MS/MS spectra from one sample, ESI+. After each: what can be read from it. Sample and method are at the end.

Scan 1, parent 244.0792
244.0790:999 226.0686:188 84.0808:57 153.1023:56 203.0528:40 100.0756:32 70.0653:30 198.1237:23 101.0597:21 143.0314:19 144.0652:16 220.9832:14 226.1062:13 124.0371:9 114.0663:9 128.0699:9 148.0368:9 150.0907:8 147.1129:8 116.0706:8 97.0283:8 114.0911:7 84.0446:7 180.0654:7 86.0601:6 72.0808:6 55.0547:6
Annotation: Ion C8H15NNaO6+, likely [M+Na]+ of C8H15NO6; structure open. Eluted at 0.3 min.
Ranked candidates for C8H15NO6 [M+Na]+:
- N-acetylglucosamine, CC(=O)NC1C(O)OC(CO)C(O)C1O, p=0.30
- N-Acetyl-D-Mannosamine, CC(=O)NC(C=O)C(O)C(O)C(O)CO, p=0.12
- other, p=0.58
Peak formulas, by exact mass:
- 70.0653: C4H8N+
- 84.0808: C5H10N+
- 97.0283: C5H5O2+
- 100.0756: C5H10NO+
- 101.0597: C5H9O2+
- 116.0706: C5H10NO2+
- 124.0371: C4H7NNaO2+
- 128.0699: C6H10NO2+
- 143.0314: C4H8NaO4+
- 144.0652: C6H10NO3+
- 203.0528: C6H12NaO6+ (C2H3N lost)
- 226.0686: C8H13NNaO5+ (H2O lost)
- 244.0790: C8H15NNaO6+ precursor

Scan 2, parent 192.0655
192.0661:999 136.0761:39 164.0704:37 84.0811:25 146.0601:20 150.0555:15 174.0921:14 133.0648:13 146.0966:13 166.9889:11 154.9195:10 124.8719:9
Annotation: Composition C10H10NO3+; not identified further. Eluted at 0.4 min.
Ranked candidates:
- 5-hydroxyindole-3-acetic acid, O=C(O)Cc1c[nH]c2ccc(O)cc12 as [M+H]+, p=0.15
- N-Formyl-tyrosine, O=CNC(Cc1ccc(O)cc1)C(=O)O as [M+H-H2O]+, p=0.04
- other, p=0.81
Peak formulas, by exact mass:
- 133.0648: C9H9O+ (CHNO2 lost)
- 136.0761: C8H10NO+ (C2O2 lost)
- 146.0601: C9H8NO+ (CH2O2 lost)
- 150.0555: C8H8NO2+ (C2H2O lost)
- 164.0704: C9H10NO2+ (CO lost)
- 192.0661: C10H10NO3+ precursor

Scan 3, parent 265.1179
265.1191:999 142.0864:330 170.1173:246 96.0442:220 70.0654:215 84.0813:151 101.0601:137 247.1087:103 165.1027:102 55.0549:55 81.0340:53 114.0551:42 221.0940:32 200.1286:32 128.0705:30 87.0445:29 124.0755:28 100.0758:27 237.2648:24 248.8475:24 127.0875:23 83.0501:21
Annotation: Composition C13H17N2O4+; not identified further. Eluted at 0.4 min.
Peak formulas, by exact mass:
- 55.0549: C4H7+
- 70.0654: C4H8N+
- 81.0340: C5H5O+
- 83.0501: C5H7O+
- 84.0813: C5H10N+
- 87.0445: C4H7O2+
- 96.0442: C5H6NO+
- 100.0758: C5H10NO+
- 101.0601: C5H9O2+
- 114.0551: C5H8NO2+
- 124.0755: C7H10NO+
- 127.0875: C6H11N2O+
- 128.0705: C6H10NO2+
- 142.0864: C7H12NO2+
- 165.1027: C9H13N2O+
- 247.1087: C13H15N2O3+ (H2O lost)
- 265.1191: C13H17N2O4+ precursor

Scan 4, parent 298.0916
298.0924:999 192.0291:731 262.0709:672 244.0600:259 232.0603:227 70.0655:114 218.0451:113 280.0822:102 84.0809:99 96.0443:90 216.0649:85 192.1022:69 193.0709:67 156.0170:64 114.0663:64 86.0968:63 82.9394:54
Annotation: Ion C13H16NO7+, likely [M+H]+ of C13H15NO7; structure open. Eluted at 0.6 min.
Peak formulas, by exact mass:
- 70.0655: C4H8N+
- 84.0809: C5H10N+
- 86.0968: C5H12N+
- 96.0443: C5H6NO+
- 192.0291: C9H6NO4+
- 192.1022: C11H14NO2+
- 193.0709: C7H13O6+
- 216.0649: C12H10NO3+ (CH6O4 lost)
- 218.0451: C11H8NO4+ (C2H8O3 lost)
- 232.0603: C12H10NO4+ (CH6O3 lost)
- 244.0600: C13H10NO4+ (3 H2O lost)
- 262.0709: C13H12NO5+ (2 H2O lost)
- 280.0822: C13H14NO6+ (H2O lost)
- 298.0924: C13H16NO7+ precursor

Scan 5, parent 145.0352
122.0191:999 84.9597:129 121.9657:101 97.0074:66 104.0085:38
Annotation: Not annotated. Eluted at 0.7 min.

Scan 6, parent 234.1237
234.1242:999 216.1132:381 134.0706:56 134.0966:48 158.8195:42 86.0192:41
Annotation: Ion C12H16N3O2+, likely [M+H]+ of C12H15N3O2; structure open. Eluted at 2.2 min.
Peak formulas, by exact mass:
- 134.0706: C7H8N3+
- 134.0966: C9H12N+
- 216.1132: C12H14N3O+ (H2O lost)
- 234.1242: C12H16N3O2+ precursor

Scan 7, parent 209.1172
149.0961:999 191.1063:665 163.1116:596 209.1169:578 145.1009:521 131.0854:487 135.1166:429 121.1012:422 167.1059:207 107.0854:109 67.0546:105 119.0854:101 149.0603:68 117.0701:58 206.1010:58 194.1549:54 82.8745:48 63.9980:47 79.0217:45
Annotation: Ion C12H17O3+, likely [M+H]+ of C12H16O3; structure open. Eluted at 2.7 min.
Peak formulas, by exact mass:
- 67.0546: C5H7+
- 107.0854: C8H11+
- 117.0701: C9H9+ (C3H8O3 lost)
- 119.0854: C9H11+ (C3H6O3 lost)
- 121.1012: C9H13+ (C3H4O3 lost)
- 131.0854: C10H11+ (C2H6O3 lost)
- 135.1166: C10H15+ (C2H2O3 lost)
- 145.1009: C11H13+ (CH2O2 + H2O lost)
- 149.0603: C9H9O2+ (C3H8O lost)
- 149.0961: C10H13O+ (C2H4O2 lost)
- 163.1116: C11H15O+ (CH2O2 lost)
- 167.1059: C10H15O2+ (C2H2O lost)
- 191.1063: C12H15O2+ (H2O lost)
- 209.1169: C12H17O3+ precursor

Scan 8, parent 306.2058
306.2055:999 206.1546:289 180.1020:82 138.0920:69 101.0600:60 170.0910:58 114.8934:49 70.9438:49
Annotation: Composition C18H28NO3+; not identified further. Eluted at 3.0 min.
Peak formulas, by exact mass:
- 101.0600: C5H9O2+
- 138.0920: C8H12NO+
- 180.1020: C10H14NO2+
- 206.1546: C13H20NO+
- 306.2055: C18H28NO3+ precursor

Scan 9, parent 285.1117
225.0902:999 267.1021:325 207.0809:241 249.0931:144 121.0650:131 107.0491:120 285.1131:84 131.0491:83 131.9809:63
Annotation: Ion C17H17O4+, likely [M+H]+ of C17H16O4; structure open. Eluted at 3.3 min.
Peak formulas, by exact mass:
- 107.0491: C7H7O+
- 121.0650: C8H9O+
- 131.0491: C9H7O+
- 207.0809: C15H11O+ (C2H6O3 lost)
- 225.0902: C15H13O2+ (C2H4O2 lost)
- 267.1021: C17H15O3+ (H2O lost)
- 285.1131: C17H17O4+ precursor

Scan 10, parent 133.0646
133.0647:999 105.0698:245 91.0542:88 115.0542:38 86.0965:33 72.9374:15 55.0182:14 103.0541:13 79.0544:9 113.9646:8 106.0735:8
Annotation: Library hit: cinnamaldehyde; C9H8O; [M+H]+; O=CC=Cc1ccccc1. Eluted at 3.6 min.
Peak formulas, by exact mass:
- 55.0182: C3H3O+ (C6H6 lost)
- 79.0544: C6H7+ from *c1ccccc1
- 91.0542: C7H7+ benzyl/tropylium
- 103.0541: C8H7+ (CH2O lost)
- 105.0698: C8H9+ (CO lost)
- 115.0542: C9H7+ (H2O lost)
- 133.0647: C9H9O+ precursor

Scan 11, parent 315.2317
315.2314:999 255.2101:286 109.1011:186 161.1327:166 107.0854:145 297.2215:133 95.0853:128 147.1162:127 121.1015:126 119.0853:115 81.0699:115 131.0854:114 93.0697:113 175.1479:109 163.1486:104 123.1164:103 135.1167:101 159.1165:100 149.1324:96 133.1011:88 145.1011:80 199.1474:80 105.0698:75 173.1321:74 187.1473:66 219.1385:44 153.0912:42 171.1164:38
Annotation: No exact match. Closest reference: Androsterone, CC12CCC3C(CCC4CC(O)CCC43C)C1CCC2=O ([M+H-H2O]+ 273.2213), shifted by +42.0106 (+C2H2O). 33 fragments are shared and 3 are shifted. That gives C21H31O2+. Probably an acetyl group added; the site is not known. The formula is firmer than the structure. Eluted at 4.2 min.
Peak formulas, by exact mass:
- 81.0699: C6H9+
- 93.0697: C7H9+
- 95.0853: C7H11+
- 105.0698: C8H9+
- 107.0854: C8H11+
- 109.1011: C8H13+
- 119.0853: C9H11+
- 121.1015: C9H13+
- 123.1164: C9H15+
- 131.0854: C10H11+
- 133.1011: C10H13+
- 135.1167: C10H15+
- 145.1011: C11H13+
- 147.1162: C11H15+
- 149.1324: C11H17+
- 159.1165: C12H15+
- 161.1327: C12H17+
- 163.1486: C12H19+
- 171.1164: C13H15+
- 173.1321: C13H17+
- 175.1479: C13H19+
- 187.1473: C14H19+
- 199.1474: C15H19+
- 219.1385: C14H19O2+ (C7H12 lost)
- 255.2101: C19H27+ (C2H4O2 lost)
- 297.2215: C21H29O+ (H2O lost)
- 315.2314: C21H31O2+ precursor

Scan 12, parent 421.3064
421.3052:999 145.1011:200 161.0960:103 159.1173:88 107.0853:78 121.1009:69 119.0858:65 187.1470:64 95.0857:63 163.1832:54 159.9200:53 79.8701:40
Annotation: Composition C27H42NaO2+; not identified further. This ion alone may not settle the call. Eluted at 4.6 min.
Peak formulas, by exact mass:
- 95.0857: C7H11+
- 107.0853: C8H11+
- 119.0858: C9H11+
- 121.1009: C9H13+
- 145.1011: C11H13+
- 159.1173: C12H15+
- 161.0960: C11H13O+
- 421.3052: C27H42NaO2+ precursor

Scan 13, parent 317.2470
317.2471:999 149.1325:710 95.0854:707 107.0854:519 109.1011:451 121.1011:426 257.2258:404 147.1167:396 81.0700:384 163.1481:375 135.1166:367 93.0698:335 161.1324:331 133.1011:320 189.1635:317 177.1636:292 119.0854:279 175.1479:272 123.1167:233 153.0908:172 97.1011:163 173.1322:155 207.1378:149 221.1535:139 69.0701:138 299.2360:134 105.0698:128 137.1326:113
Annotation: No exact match. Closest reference: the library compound, CC(CC(=O)O)C1CCC2C3CC(O)C4CC(O)CCC4(C)C3CCC12C ([M+H-2H2O]+ 343.2632), shifted by -26.0157 (-C2H2). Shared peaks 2, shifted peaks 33. That gives C21H33O2+. Treat the relationship as a lead only. Eluted at 4.8 min.
Peak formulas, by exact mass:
- 69.0701: C5H9+
- 81.0700: C6H9+
- 93.0698: C7H9+
- 95.0854: C7H11+
- 105.0698: C8H9+
- 107.0854: C8H11+
- 109.1011: C8H13+
- 119.0854: C9H11+
- 121.1011: C9H13+
- 123.1167: C9H15+
- 133.1011: C10H13+
- 135.1166: C10H15+
- 137.1326: C10H17+
- 147.1167: C11H15+
- 149.1325: C11H17+
- 153.0908: C9H13O2+
- 161.1324: C12H17+
- 163.1481: C12H19+
- 173.1322: C13H17+
- 175.1479: C13H19+
- 189.1635: C14H21+
- 207.1378: C13H19O2+
- 221.1535: C14H21O2+ (C7H12 lost)
- 257.2258: C19H29+ (C2H4O2 lost)
- 299.2360: C21H31O+ (H2O lost)
- 317.2471: C21H33O2+ precursor

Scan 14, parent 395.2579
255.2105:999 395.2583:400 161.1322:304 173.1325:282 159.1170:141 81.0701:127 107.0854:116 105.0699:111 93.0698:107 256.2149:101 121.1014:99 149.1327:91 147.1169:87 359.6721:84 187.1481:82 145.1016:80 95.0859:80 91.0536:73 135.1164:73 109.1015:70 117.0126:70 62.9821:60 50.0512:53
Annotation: Composition C26H35O3+; not identified further. This ion alone may not settle the call. Eluted at 4.8 min.
Peak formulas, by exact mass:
- 81.0701: C6H9+
- 91.0536: C7H7+
- 93.0698: C7H9+
- 95.0859: C7H11+
- 105.0699: C8H9+
- 107.0854: C8H11+
- 109.1015: C8H13+
- 121.1014: C9H13+
- 135.1164: C10H15+
- 145.1016: C11H13+
- 147.1169: C11H15+
- 149.1327: C11H17+
- 159.1170: C12H15+
- 161.1322: C12H17+
- 173.1325: C13H17+
- 187.1481: C14H19+
- 255.2105: C19H27+
- 395.2583: C26H35O3+ precursor

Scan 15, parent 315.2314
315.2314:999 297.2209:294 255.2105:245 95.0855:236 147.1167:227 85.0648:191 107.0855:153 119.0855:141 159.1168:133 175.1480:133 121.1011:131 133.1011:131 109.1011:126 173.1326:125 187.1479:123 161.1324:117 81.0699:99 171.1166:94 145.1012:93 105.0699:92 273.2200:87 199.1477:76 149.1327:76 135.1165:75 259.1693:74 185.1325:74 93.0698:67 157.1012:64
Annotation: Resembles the [M+H-H2O]+ spectrum of pregnenolone (CC(=O)C1CCC2C3CC=C4CC(O)CCC4(C)C3CCC12C, m/z 299.2369); the precursor differs by +O. 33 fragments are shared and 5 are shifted. That gives C21H31O2+. Suggests an extra oxygen (hydroxylated or oxidized form). Treat the relationship as a lead only. Eluted at 5.0 min.
Peak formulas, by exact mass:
- 81.0699: C6H9+
- 85.0648: C5H9O+
- 93.0698: C7H9+
- 95.0855: C7H11+
- 105.0699: C8H9+
- 107.0855: C8H11+
- 109.1011: C8H13+
- 119.0855: C9H11+
- 121.1011: C9H13+
- 133.1011: C10H13+
- 135.1165: C10H15+
- 145.1012: C11H13+
- 147.1167: C11H15+
- 149.1327: C11H17+
- 157.1012: C12H13+
- 159.1168: C12H15+
- 161.1324: C12H17+
- 171.1166: C13H15+
- 173.1326: C13H17+
- 175.1480: C13H19+
- 185.1325: C14H17+
- 187.1479: C14H19+
- 199.1477: C15H19+
- 255.2105: C19H27+ (C2H4O2 lost)
- 273.2200: C19H29O+ (C2H2O lost)
- 297.2209: C21H29O+ (H2O lost)
- 315.2314: C21H31O2+ precursor

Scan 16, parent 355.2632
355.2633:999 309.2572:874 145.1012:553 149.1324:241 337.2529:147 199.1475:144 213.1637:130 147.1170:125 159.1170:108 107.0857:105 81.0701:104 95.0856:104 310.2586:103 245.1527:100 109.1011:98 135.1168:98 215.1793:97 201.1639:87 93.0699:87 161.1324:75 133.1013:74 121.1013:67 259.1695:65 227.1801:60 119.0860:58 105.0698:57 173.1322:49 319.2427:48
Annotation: C24H38O4, seen as [M+H-2H2O]+. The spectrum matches 12-Ketolithocholic acid, CC(CCC(=O)O)C1CCC2C3CCC4CC(O)CCC4(C)C3CC(=O)C12C (MSI level 2). The isomer CC(C=CC(=O)O)C1CCC2C3CCC4CC(O)CCC4(C)C3CC(O)C12C fits about as well. Eluted at 5.5 min.
Peak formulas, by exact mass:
- 95.0856: C7H11+
- 105.0698: C8H9+
- 107.0857: C8H11+
- 109.1011: C8H13+
- 119.0860: C9H11+
- 121.1013: C9H13+
- 133.1013: C10H13+
- 135.1168: C10H15+
- 145.1012: C11H13+
- 147.1170: C11H15+
- 149.1324: C11H17+
- 159.1170: C12H15+
- 161.1324: C12H17+
- 173.1322: C13H17+
- 199.1475: C15H19+
- 201.1639: C15H21+
- 213.1637: C16H21+
- 215.1793: C16H23+
- 227.1801: C17H23+
- 245.1527: C16H21O2+
- 259.1695: C17H23O2+ (C7H12 lost)
- 309.2572: C23H33+ (CH2O2 lost)
- 319.2427: C24H31+ (2 H2O lost)
- 337.2529: C24H33O+ (H2O lost)
- 355.2633: C24H35O2+ precursor

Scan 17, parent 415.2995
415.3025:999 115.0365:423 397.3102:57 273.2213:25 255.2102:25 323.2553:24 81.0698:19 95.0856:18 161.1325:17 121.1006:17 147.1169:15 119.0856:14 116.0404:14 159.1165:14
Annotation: Not annotated. Eluted at 6.3 min.

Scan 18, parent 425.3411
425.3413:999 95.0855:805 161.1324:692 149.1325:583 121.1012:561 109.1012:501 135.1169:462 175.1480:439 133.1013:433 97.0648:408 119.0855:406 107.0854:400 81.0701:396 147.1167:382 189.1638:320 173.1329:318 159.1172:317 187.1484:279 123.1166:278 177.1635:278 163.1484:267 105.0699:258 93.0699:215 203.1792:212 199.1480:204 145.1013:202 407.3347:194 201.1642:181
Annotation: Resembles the [M+H-H2O]+ spectrum of 24-oxocholesterol (LMST01010133) (CC(C)C(=O)CCC(C)C1CCC2C3CC=C4CC(O)CCC4(C)C3CCC12C, m/z 383.3308); the precursor differs by +C2H2O. (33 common, 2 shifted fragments) Ion formula C29H45O2+. Treat the relationship as a lead only. Eluted at 6.4 min.
Peak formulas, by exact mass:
- 81.0701: C6H9+
- 93.0699: C7H9+
- 95.0855: C7H11+
- 105.0699: C8H9+
- 107.0854: C8H11+
- 109.1012: C8H13+
- 119.0855: C9H11+
- 121.1012: C9H13+
- 123.1166: C9H15+
- 133.1013: C10H13+
- 135.1169: C10H15+
- 145.1013: C11H13+
- 147.1167: C11H15+
- 149.1325: C11H17+
- 159.1172: C12H15+
- 161.1324: C12H17+
- 163.1484: C12H19+
- 173.1329: C13H17+
- 175.1480: C13H19+
- 177.1635: C13H21+
- 187.1484: C14H19+
- 189.1638: C14H21+
- 199.1480: C15H19+
- 201.1642: C15H21+
- 203.1792: C15H23+
- 425.3413: C29H45O2+ precursor

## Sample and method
Source: Rattus
Instrument: Q Exactive
Study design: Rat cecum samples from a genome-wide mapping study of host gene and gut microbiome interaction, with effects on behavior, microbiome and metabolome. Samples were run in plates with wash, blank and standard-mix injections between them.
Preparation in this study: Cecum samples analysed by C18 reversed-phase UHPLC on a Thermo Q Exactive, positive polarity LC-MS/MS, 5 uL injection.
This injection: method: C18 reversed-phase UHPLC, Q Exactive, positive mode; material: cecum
Project: SEED - Rat Cecum
Keywords: SEED, CMI, rat, cecum
